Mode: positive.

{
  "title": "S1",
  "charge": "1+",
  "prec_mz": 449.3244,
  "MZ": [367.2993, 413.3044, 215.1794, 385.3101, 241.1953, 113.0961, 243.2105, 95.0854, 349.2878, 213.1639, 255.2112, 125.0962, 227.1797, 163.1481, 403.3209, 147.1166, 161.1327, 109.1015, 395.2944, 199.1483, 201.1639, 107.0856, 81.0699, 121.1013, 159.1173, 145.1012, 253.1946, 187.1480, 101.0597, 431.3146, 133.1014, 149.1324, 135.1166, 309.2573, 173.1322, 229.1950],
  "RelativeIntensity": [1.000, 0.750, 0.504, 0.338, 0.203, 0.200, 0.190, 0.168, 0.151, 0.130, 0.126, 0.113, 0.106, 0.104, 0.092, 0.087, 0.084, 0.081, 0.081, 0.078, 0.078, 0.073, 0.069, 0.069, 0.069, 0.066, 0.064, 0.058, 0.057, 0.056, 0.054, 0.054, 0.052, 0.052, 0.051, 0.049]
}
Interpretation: Composition C27H45O5+; not identified further. Class: Steroids and steroid derivatives. (p = 1.00). tR 6.5 min.
Assigned peaks: 431.3146 C27H43O4+ | 413.3044 C27H41O3+ | 403.3209 C26H43O3+ | 395.2944 C27H39O2+ | 385.3101 C26H41O2+ | 367.2993 C26H39O+ | 349.2878 C26H37+ | 255.2112 C19H27+ | 243.2105 C18H27+ | 241.1953 C18H25+ | 229.1950 C17H25+ | 227.1797 C17H23+ | 215.1794 C16H23+ | 213.1639 C16H21+ | 201.1639 C15H21+ | 199.1483 C15H19+ | 187.1480 C14H19+ | 173.1322 C13H17+ | 163.1481 C12H19+ | 161.1327 C12H17+ | 159.1173 C12H15+ | 149.1324 C11H17+ | 147.1166 C11H15+ | 145.1012 C11H13+ | 135.1166 C10H15+ | 133.1014 C10H13+ | 125.0962 C8H13O+ | 121.1013 C9H13+ | 113.0961 C7H13O+ | 109.1015 C8H13+ | 107.0856 C8H11+ | 101.0597 C5H9O2+ | 95.0854 C7H11+ | 81.0699 C6H9+

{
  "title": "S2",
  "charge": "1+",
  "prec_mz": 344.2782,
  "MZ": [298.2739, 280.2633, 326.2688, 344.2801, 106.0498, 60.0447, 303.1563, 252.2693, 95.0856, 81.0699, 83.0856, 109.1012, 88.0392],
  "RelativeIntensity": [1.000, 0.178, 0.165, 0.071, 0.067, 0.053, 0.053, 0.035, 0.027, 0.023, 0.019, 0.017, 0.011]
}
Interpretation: Composition C19H38NO4+; not identified further. Class: Carboxylic acids and derivatives. (p = 0.99). tR 6.6 min.
Assigned peaks: 344.2801 C19H38NO4+ (precursor) | 326.2688 C19H36NO3+ | 298.2739 C18H36NO2+ | 280.2633 C18H34NO+ | 106.0498 C3H8NO3+ | 60.0447 C2H6NO+

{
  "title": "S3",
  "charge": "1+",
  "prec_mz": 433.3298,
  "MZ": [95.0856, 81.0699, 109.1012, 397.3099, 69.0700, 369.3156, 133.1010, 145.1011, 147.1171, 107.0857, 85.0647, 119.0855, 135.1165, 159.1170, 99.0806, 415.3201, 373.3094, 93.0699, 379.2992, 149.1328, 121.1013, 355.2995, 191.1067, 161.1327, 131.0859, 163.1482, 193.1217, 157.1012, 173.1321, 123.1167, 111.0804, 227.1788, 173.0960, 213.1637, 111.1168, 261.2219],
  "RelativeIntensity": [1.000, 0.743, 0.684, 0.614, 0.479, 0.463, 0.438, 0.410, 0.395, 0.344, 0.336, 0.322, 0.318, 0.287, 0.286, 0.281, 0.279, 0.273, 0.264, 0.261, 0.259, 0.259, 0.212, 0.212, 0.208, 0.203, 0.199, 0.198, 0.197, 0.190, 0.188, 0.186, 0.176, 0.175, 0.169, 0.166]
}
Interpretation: Composition C27H45O4+; not identified further. (p = 1.00). tR 6.4 min.
Assigned peaks: 415.3201 C27H43O3+ | 397.3099 C27H41O2+ | 379.2992 C27H39O+ | 373.3094 C25H41O2+ | 369.3156 C26H41O+ | 355.2995 C25H39O+ | 261.2219 C18H29O+ | 227.1788 C17H23+ | 213.1637 C16H21+ | 193.1217 C12H17O2+ | 191.1067 C12H15O2+ | 173.1321 C13H17+ | 173.0960 C12H13O+ | 163.1482 C12H19+ | 161.1327 C12H17+ | 159.1170 C12H15+ | 157.1012 C12H13+ | 149.1328 C11H17+ | 147.1171 C11H15+ | 145.1011 C11H13+ | 135.1165 C10H15+ | 133.1010 C10H13+ | 131.0859 C10H11+ | 123.1167 C9H15+ | 121.1013 C9H13+ | 119.0855 C9H11+ | 111.1168 C8H15+ | 111.0804 C7H11O+ | 109.1012 C8H13+ | 107.0857 C8H11+ | 99.0806 C6H11O+ | 95.0856 C7H11+ | 93.0699 C7H9+ | 85.0647 C5H9O+ | 81.0699 C6H9+ | 69.0700 C5H9+
Chance of each structure for C27H44O4 [M+H]+: Calcitetrol, C=C1C(=CC=C2CCCC3(C)C2CCC3C(C)CCC(O)C(C)(C)O)CC(O)CC1O (0.27) | C=C1CCC(O)CC1=CC=C1CCCC2(C)C1CCC2C(C)CCC(O)C(C)(O)CO (0.05) | 1alpha,23S,25-trihydroxycholecalciferol, C=C1C(=CC=C2CCCC3(C)C2CCC3C(C)CC(O)CC(C)(C)O)CC(O)CC1O (0.04) | other (0.64)

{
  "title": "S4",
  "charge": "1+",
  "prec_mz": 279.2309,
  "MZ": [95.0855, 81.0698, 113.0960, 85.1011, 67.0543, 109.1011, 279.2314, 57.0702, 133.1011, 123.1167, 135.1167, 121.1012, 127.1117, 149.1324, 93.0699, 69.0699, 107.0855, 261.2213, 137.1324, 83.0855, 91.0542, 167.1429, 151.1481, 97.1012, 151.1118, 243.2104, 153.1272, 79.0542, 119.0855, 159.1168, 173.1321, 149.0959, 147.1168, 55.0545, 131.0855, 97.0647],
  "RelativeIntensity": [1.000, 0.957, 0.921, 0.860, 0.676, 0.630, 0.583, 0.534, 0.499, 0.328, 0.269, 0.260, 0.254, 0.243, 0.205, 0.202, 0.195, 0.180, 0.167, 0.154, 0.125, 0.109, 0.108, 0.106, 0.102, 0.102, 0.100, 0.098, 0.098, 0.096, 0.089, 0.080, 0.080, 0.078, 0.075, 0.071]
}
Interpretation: Composition C18H31O2+; not identified further. (p = 1.00). tR 6.6 min.
Assigned peaks: 279.2314 C18H31O2+ (precursor) | 261.2213 C18H29O+ | 243.2104 C18H27+ | 167.1429 C11H19O+ | 153.1272 C10H17O+ | 151.1481 C11H19+ | 151.1118 C10H15O+ | 149.1324 C11H17+ | 149.0959 C10H13O+ | 147.1168 C11H15+ | 137.1324 C10H17+ | 135.1167 C10H15+ | 133.1011 C10H13+ | 131.0855 C10H11+ | 127.1117 C8H15O+ | 123.1167 C9H15+ | 121.1012 C9H13+ | 119.0855 C9H11+ | 113.0960 C7H13O+ | 109.1011 C8H13+ | 107.0855 C8H11+ | 97.1012 C7H13+ | 97.0647 C6H9O+ | 95.0855 C7H11+ | 93.0699 C7H9+ | 91.0542 C7H7+ | 85.1011 C6H13+ | 83.0855 C6H11+ | 81.0698 C6H9+ | 79.0542 C6H7+ | 69.0699 C5H9+ | 67.0543 C5H7+ | 57.0702 C4H9+ | 55.0545 C4H7+

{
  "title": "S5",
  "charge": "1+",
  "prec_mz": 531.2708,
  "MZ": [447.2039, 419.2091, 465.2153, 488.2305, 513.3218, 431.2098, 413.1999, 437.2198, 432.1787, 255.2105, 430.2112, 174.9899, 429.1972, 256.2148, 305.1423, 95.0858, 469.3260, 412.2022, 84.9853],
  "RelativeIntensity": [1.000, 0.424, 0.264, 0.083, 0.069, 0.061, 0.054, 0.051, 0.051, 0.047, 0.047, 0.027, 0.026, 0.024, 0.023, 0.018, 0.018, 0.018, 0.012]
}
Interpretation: Not annotated. tR 6.5 min.

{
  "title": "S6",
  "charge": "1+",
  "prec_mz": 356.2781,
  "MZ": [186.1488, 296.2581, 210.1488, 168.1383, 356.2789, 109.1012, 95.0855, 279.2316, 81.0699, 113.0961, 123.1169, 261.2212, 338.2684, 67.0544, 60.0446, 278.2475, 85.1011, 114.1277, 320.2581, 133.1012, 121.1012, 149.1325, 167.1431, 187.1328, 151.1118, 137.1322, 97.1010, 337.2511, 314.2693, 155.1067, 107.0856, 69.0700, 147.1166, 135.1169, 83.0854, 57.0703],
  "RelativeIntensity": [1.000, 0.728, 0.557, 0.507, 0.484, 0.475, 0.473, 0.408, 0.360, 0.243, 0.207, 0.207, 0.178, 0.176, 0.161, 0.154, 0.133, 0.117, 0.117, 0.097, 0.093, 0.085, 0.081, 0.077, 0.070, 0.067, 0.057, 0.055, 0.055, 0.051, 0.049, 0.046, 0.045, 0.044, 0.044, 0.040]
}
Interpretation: Composition C20H38NO4+; not identified further. (p = 0.98). tR 6.6 min.
Assigned peaks: 356.2789 C20H38NO4+ (precursor) | 338.2684 C20H36NO3+ | 320.2581 C20H34NO2+ | 314.2693 C18H36NO3+ | 296.2581 C18H34NO2+ | 279.2316 C18H31O2+ | 278.2475 C18H32NO+ | 261.2212 C18H29O+ | 210.1488 C12H20NO2+ | 187.1328 C10H19O3+ | 186.1488 C10H20NO2+ | 168.1383 C10H18NO+ | 167.1431 C11H19O+ | 155.1067 C9H15O2+ | 151.1118 C10H15O+ | 149.1325 C11H17+ | 147.1166 C11H15+ | 137.1322 C10H17+ | 135.1169 C10H15+ | 133.1012 C10H13+ | 123.1169 C9H15+ | 121.1012 C9H13+ | 114.1277 C7H16N+ | 113.0961 C7H13O+ | 109.1012 C8H13+ | 107.0856 C8H11+ | 97.1010 C7H13+ | 95.0855 C7H11+ | 85.1011 C6H13+ | 83.0854 C6H11+ | 81.0699 C6H9+ | 69.0700 C5H9+ | 67.0544 C5H7+ | 60.0446 C2H6NO+

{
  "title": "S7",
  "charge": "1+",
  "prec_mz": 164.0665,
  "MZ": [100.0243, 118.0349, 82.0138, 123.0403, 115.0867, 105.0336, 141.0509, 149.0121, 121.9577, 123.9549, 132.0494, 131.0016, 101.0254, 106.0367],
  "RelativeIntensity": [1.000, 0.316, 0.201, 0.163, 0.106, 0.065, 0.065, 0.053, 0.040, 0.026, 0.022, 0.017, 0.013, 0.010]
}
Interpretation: No confident match or formula. tR 6.6 min.

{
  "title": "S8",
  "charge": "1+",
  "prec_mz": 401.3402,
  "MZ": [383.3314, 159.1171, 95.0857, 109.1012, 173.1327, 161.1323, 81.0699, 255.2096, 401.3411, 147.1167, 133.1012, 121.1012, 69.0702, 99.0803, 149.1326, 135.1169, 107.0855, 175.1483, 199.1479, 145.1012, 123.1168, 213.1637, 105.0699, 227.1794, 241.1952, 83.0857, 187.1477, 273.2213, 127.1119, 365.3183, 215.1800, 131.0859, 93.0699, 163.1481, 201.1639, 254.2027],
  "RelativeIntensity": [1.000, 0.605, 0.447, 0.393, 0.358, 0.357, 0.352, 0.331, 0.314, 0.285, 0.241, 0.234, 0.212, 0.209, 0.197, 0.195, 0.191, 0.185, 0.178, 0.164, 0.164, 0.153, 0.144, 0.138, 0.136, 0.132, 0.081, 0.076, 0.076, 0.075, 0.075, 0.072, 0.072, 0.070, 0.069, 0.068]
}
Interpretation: Composition C27H45O2+; not identified further. Class: Steroids and steroid derivatives. (p = 1.00). tR 6.4 min.
Assigned peaks: 401.3411 C27H45O2+ (precursor) | 383.3314 C27H43O+ | 273.2213 C19H29O+ | 241.1952 C18H25+ | 227.1794 C17H23+ | 215.1800 C16H23+ | 213.1637 C16H21+ | 201.1639 C15H21+ | 199.1479 C15H19+ | 187.1477 C14H19+ | 175.1483 C13H19+ | 173.1327 C13H17+ | 163.1481 C12H19+ | 161.1323 C12H17+ | 159.1171 C12H15+ | 149.1326 C11H17+ | 147.1167 C11H15+ | 145.1012 C11H13+ | 135.1169 C10H15+ | 133.1012 C10H13+ | 131.0859 C10H11+ | 127.1119 C8H15O+ | 123.1168 C9H15+ | 121.1012 C9H13+ | 109.1012 C8H13+ | 107.0855 C8H11+ | 105.0699 C8H9+ | 99.0803 C6H11O+ | 95.0857 C7H11+ | 93.0699 C7H9+ | 83.0857 C6H11+ | 81.0699 C6H9+ | 69.0702 C5H9+
Chance of each structure: cholest-5-ene-3beta,7alpha,26-triol, CC(CO)CCCC(C)C1CCC2C3C(O)C=C4CC(O)CCC4(C)C3CCC12C as [M+H-H2O]+ (0.30) | CC(CO)CCCC(C)C1CCC2C3C(O)CC4C(O)C(O)CCC4(C)C3CCC12C as [M+H-2H2O]+ (0.11) | 27alpha-Hydroxy-8-dehydrocholesterol, CC(CO)CCCC(C)C1CCC2C3=C(CCC21C)C1(C)CCC(O)CC1=CC3 as [M+H]+ (0.09) | cholesta-5,7-dien-3beta,25-diol, CC(CCCC(C)(C)O)C1CCC2C3=CC=C4CC(O)CCC4(C)C3CCC21C as [M+H]+ (0.05) | Cholestane-3,5,6,26-tetrol, CC(CO)CCCC(C)C1CCC2C3CC(O)C4(O)CC(O)CCC4(C)C3CCC12C as [M+H-2H2O]+ (0.04) | other (0.41)

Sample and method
Sample origin: Hyaena hyaena
Acquired on: Q Exactive
Sample: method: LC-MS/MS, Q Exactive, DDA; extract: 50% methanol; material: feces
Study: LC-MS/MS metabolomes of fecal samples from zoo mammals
Tags: Feces
